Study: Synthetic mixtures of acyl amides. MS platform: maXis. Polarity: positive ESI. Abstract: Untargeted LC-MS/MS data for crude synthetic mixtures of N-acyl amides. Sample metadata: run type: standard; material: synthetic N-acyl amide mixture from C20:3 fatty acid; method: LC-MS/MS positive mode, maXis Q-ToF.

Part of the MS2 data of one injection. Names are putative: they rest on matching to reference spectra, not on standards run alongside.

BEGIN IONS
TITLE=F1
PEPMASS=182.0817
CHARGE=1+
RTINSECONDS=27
91.0545 100 C7H7+ benzyl/tropylium
136.0758 62 C8H10NO+ tyrosine immonium
119.0490 57 C8H7O+ (CH5NO2 lost)
95.0492 44 C6H7O+ from *c1ccc(O)cc1
123.0439 42 C7H7O2+ (C2H5NO lost)
107.0493 17 C7H7O+ hydroxybenzyl
105.0452 11
118.0649 8 C8H8N+ (CH2O2 + H2O lost)
92.0569 7
147.0448 7 C9H7O2+ (H2O + NH3 lost)
77.0388 6 C6H5+ phenyl
120.0532 6
109.0648 5 C7H9O+ from *Cc1ccc(O)cc1
137.0784 5
103.0545 4 C8H7+ (CH5NO3 lost)
124.0464 3
96.0530 3
165.0538 2 C9H9O3+ (NH3 lost)
108.0524 2
117.0580 2
135.0689 1
94.0410 1
84.0806 1
108.0820 1
END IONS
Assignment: [M+H]+ of Tyrosine (C9H11NO3); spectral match. NC(Cc1ccc(O)cc1)C(=O)O. (Organic acids and derivatives > Carboxylic acids and derivatives)

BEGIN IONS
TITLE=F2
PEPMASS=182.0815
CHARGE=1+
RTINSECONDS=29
91.0548 100 C7H7+ benzyl/tropylium
119.0491 67 C8H7O+ (CH5NO2 lost)
136.0756 56 C8H10NO+ tyrosine immonium
123.0448 54 C7H7O2+ (C2H5NO lost)
95.0493 40 C6H7O+ from *c1ccc(O)cc1
107.0500 15 C7H7O+ hydroxybenzyl
105.0452 9
77.0385 8 C6H5+ phenyl
120.0525 8
96.0542 7
121.0672 5
123.0817 5
97.9680 5
109.0639 5
END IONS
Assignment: C9H11NO3, seen as [M+H]+. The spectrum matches Tyrosine, NC(Cc1ccc(O)cc1)C(=O)O (MSI level 2). Isomers are not excluded. (Carboxylic acids and derivatives)

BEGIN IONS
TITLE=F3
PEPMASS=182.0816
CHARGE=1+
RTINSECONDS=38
91.0545 100 C7H7+ benzyl/tropylium
136.0758 57 C8H10NO+ tyrosine immonium
119.0491 56 C8H7O+ (CH5NO2 lost)
95.0493 45 C6H7O+ from *c1ccc(O)cc1
123.0440 44 C7H7O2+ (C2H5NO lost)
107.0491 17 C7H7O+ hydroxybenzyl
105.0447 9
118.0652 8 C8H8N+ (CH2O2 + H2O lost)
147.0444 7 C9H7O2+ (H2O + NH3 lost)
92.0579 7
77.0392 6 C6H5+ phenyl
120.0526 5
109.0648 5 C7H9O+ from *Cc1ccc(O)cc1
137.0796 5
124.0476 4
96.0524 4
103.0541 2 C8H7+ (CH5NO3 lost)
117.0568 2
165.0556 2 C9H9O3+ (NH3 lost)
108.0530 1
108.0815 1
END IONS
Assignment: Tyrosine, C9H11NO3, [M+H]+, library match (level 2). SMILES NC(Cc1ccc(O)cc1)C(=O)O

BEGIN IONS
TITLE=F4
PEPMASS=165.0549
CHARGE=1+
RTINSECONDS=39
95.0496 100 C6H7O+ (C3H2O2 lost)
105.0444 47
91.0549 37 C7H7+ (C2H2O3 lost)
119.0494 36 C8H7O+ (CH2O2 lost)
123.0449 29 C7H7O2+ (C2H2O lost)
77.0381 25 C6H5+ (C3H4O3 lost)
103.0544 11 C8H7+ (CH2O3 lost)
124.0468 6
120.0552 6
121.0802 6
94.0407 5
107.0602 5
84.9605 5
96.0524 4
78.0427 4
END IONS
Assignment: Composition C9H9O3+; not identified further. (p = 1.00)

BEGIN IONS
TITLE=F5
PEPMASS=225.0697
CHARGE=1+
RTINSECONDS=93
149.0051 100 C8H5OS+ (C2H8N2O lost)
180.0480 68 C9H10NOS+ (CH3NO lost)
208.0429 59 C10H10NO2S+ (NH3 lost)
147.0673 44 C9H9NO+•
166.0319 34 C8H8NOS+ (C2H5NO lost)
121.0108 30 C7H5S+
146.0606 27 C9H8NO+ (CH5NOS lost)
134.0606 19 C8H8NO+ (C2H5NOS lost)
151.0198 15
162.0394 14
135.0659 14
150.0089 12
139.0208 11 C7H7OS+ (C3H6N2O lost)
133.0509 11
123.0249 11
136.0754 10 C8H10NO+ (C2H3NOS lost)
135.0250 10
163.0216 9 C9H7OS+ (CH6N2O lost)
138.0373 9 C7H8NS+ (C3H5NO2 lost)
106.0655 7 C7H8N+
181.0537 7
152.0539 6 C8H10NS+ (C2H3NO2 lost)
179.0404 6
153.0360 6
178.0315 6 C9H8NOS+ (CH5NO lost)
91.0554 5
165.0221 5
209.0443 5
118.0655 5 C8H8N+
140.0230 4
122.0587 4
182.0435 3
152.0252 3
105.0440 3
102.0479 3
167.0368 3
END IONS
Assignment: C10H13N2O2S+; most likely C10H12N2O2S as [M+H]+. No structure assigned. (p = 0.93).
Candidates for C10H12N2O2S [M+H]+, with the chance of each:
  NCCc1cc(O)c2c(c1)SCC(=O)N2 (in silico), p=6%
  NCCc1cc(O)c2c(c1)SC(=O)CN2 (in silico), p=4%
  NCCc1ccc(O)c2c1SC(C=O)N2, p=3%
  NCCc1ccc(O)c2c1SCC(=O)N2 (in silico), p=3%
  none of these, p=84%

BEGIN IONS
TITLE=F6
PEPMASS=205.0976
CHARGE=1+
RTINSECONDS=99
118.0652 100 C8H8N+ from *c1c[nH]c2ccccc12
146.0602 86 C9H8NO+ (C2H5NO lost)
144.0802 49
143.0728 44 C10H9N+•
132.0806 31 C9H10N+ from *Cc1c[nH]c2ccccc12
142.0647 20 C10H8N+ (CH5NO2 lost)
170.0597 18 C11H8NO+ (H2O + NH3 lost)
115.0543 18 C9H7+ (C2H6N2O2 lost)
159.0917 15 C10H11N2+ tryptophan immonium
188.0708 14 C11H10NO2+ (NH3 lost)
117.0589 13
130.0647 13 C9H8N+ indolylmethyl (quinolinium)
91.0548 11 C7H7+
147.0640 7
119.0673 7
155.0598 5
145.0844 4
116.0557 3
133.0849 3
131.0695 3
160.0771 2
189.0734 2
171.0622 2
140.0513 2
144.0420 2
128.0514 1
184.9698 1
158.0841 1
END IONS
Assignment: Level 2: Tryptophan | C11H12N2O2 | [M+H]+ | NC(Cc1c[nH]c2ccccc12)C(=O)O

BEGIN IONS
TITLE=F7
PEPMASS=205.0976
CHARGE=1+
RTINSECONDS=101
118.0651 100 C8H8N+ from *c1c[nH]c2ccccc12
146.0602 88 C9H8NO+ (C2H5NO lost)
143.0726 44 C10H9N+•
144.0803 44
132.0808 26 C9H10N+ from *Cc1c[nH]c2ccccc12
142.0651 20 C10H8N+ (CH5NO2 lost)
115.0543 19 C9H7+ (C2H6N2O2 lost)
170.0600 17 C11H8NO+ (H2O + NH3 lost)
130.0652 16 C9H8N+ indolylmethyl (quinolinium)
117.0583 14 C8H7N+•
159.0919 12 C10H11N2+ tryptophan immonium
188.0712 11 C11H10NO2+ (NH3 lost)
147.0631 9
91.0544 8 C7H7+
119.0681 7
155.0611 5
116.0583 4
145.0831 4
160.0764 3
131.0689 2
133.0854 2
171.0629 2
189.0736 1
144.0452 1
128.0503 1
140.0495 1
158.0841 1
END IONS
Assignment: C11H12N2O2, seen as [M+H]+. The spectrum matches Tryptophan, NC(Cc1c[nH]c2ccccc12)C(=O)O (MSI level 2).

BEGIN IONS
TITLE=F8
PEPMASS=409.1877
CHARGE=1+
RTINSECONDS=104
188.0709 100 C11H10NO2+
146.0609 29 C9H8NO+
189.0734 13
205.0988 12
159.0916 9 C10H11N2+
206.0995 3
118.0653 3
147.0624 3
132.0817 3
160.0766 2
170.0636 2
144.0793 2
END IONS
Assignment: Composition C22H25N4O4+; not identified further. (p = 0.99).
Candidates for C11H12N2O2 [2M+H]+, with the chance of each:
  Tryptophan, NC(Cc1c[nH]c2ccccc12)C(=O)O, p=30%
  none of these, p=70%

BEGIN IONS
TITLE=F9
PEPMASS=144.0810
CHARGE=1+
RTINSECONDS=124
144.0807 100
115.0546 55 C9H7+ (CH3N lost)
117.0662 36
91.0545 24 C7H7+ (C3H3N lost)
142.0638 11
116.0596 10
127.0544 10 C10H7+ (NH3 lost)
128.0521 8
89.0389 6 C7H5+ (C3H5N lost)
118.0675 5
129.0543 5
126.0468 4
END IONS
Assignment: Composition C10H10N+; not identified further. Likely class: Indoles and derivatives. (p = 1.00)

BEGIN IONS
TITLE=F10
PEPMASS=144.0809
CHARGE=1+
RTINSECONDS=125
144.0809 100
115.0541 64 C9H7+ (CH3N lost)
117.0589 42
91.0549 30 C7H7+ (C3H3N lost)
116.0594 18
142.0651 16
127.0540 14 C10H7+ (NH3 lost)
128.0511 9
118.0656 7 C8H8N+ (C2H2 lost)
103.0546 4 C8H7+ (C2H3N lost)
89.0409 4
129.0588 4
141.0610 3
102.0466 2
95.0491 2
119.0540 2
134.0577 2
90.0459 2
126.0403 2
105.0475 2
END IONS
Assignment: Composition C10H10N+; not identified further. Likely class: Indoles and derivatives. (p = 1.00)

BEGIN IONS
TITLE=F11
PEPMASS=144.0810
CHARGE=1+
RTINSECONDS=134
144.0805 100
115.0542 71 C9H7+ (CH3N lost)
117.0596 46
91.0546 25 C7H7+ (C3H3N lost)
116.0591 21
142.0655 16
127.0543 13 C10H7+ (NH3 lost)
128.0511 9
89.0386 7 C7H5+ (C3H5N lost)
118.0657 7
129.0568 6
90.0448 6
92.0570 4
105.0445 3
103.0534 3 C8H7+ (C2H3N lost)
102.0450 3
126.0478 3
95.0487 2
134.0589 2
77.0395 2
78.0458 1
104.0552 1
141.0574 1
140.0489 1
130.0528 1
119.0769 1
END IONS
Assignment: Composition C10H10N+; not identified further. (p = 1.00)

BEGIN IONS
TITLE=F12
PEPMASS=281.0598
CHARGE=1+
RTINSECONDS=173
235.0541 100 C11H11N2O2S+ (CH2O2 lost)
193.0419 28
236.0569 21
166.0324 17 C8H8NOS+
208.0442 15
178.0330 11 C9H8NOS+
149.0057 11 C8H5OS+
237.0503 8
194.0475 8
180.0477 7 C9H10NOS+
234.0214 6 C11H8NO3S+ (CH5NO lost)
195.0381 5
150.0387 4
151.0217 4
163.0233 4
207.0612 4
136.0843 3
123.0833 3
188.0639 3
252.0293 3
END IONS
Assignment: C12H13N2O4S+; most likely C12H12N2O4S as [M+H]+. No structure assigned. (p = 0.91)

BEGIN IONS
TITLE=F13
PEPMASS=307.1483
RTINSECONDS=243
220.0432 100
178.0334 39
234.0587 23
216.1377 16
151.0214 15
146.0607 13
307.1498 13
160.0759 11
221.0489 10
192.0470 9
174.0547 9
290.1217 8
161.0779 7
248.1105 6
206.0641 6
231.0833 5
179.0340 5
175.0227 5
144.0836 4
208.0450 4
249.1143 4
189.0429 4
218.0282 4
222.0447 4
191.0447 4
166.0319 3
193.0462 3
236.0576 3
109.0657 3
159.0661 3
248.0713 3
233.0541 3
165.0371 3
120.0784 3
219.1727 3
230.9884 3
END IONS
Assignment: Unassigned.

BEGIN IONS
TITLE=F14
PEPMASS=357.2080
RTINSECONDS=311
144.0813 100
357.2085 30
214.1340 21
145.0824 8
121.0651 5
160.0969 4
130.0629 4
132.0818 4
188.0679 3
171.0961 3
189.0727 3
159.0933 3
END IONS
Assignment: No annotation.

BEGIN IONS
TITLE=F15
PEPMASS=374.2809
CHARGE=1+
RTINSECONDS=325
112.0872 100 C5H10N3+
95.0602 99 C5H7N2+
374.2809 56 C22H36N3O2+ precursor
96.0629 11
276.2065 9 C16H26N3O+ (C6H10O lost)
356.2694 6 C22H34N3O+ (H2O lost)
144.0804 5
121.0633 5
358.2851 4
151.1131 4
83.0626 3
113.0916 3
123.0836 2
END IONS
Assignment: Best formula C22H35N3O2 as [M+H]+; not identified further.

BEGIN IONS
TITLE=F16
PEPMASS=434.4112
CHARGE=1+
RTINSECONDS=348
346.3112 100 C23H40NO+ (C4H12N2 lost)
347.3147 25
417.3844 23 C27H49N2O+ (NH3 lost)
434.4115 14 C27H52N3O+ precursor
418.3883 6
348.3172 3
363.3385 3
112.1118 2
95.0854 1
364.3425 1
163.1467 1
93.0699 1
END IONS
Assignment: C27H52N3O+; most likely C27H51N3O as [M+H]+. No structure assigned. (p = 1.00)

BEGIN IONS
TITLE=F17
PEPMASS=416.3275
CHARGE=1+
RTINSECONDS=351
112.0866 100 C5H10N3+
95.0607 88 C5H7N2+
398.3164 82 C25H40N3O+ (H2O lost)
399.3197 25
380.3059 9 C25H38N3+ (2 H2O lost)
113.0890 8
96.0644 6
400.3233 5
83.0615 4 C4H7N2+
414.3133 3
113.0607 2
166.0966 2
109.1009 2
121.1008 2
144.0781 2
381.3152 2
189.1681 2
187.1141 2
107.0842 2
117.0727 2
119.0873 2
133.1025 2
287.2356 2
401.3298 2
131.0839 2
105.0704 1
116.0696 1
153.1017 1
93.0728 1
303.2310 1
END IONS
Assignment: C25H42N3O2+; most likely C25H41N3O2 as [M+H]+. No structure assigned. (p = 0.77)

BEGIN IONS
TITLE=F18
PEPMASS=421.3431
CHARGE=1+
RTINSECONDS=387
115.0869 100 C5H11N2O+
116.0707 62 C5H10NO2+
404.3174 30 C25H42NO3+ (NH3 lost)
133.0982 14 C5H13N2O2+
421.3438 12 C25H45N2O3+ precursor
405.3177 10
93.0695 5 C7H9+
385.3218 5 C25H41N2O+ (2 H2O lost)
121.1012 5 C9H13+
107.0854 4
97.0765 4
117.0737 3
79.0543 3
357.3292 3
403.3333 3
358.3125 3
95.0856 3
163.1515 2
131.0854 2
135.1181 2
91.0555 2
289.2538 2
81.0706 2
98.0601 2
161.1334 2
177.1656 2
386.3269 2
147.1153 1
173.1313 1
406.3247 1
359.3102 1
119.0849 1
109.1001 1
159.1179 1
134.0961 1
105.0730 1
END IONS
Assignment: C25H45N2O3+; most likely C25H44N2O3 as [M+H]+. No structure assigned. Likely class: Carboxylic acids and derivatives. (p = 0.99)
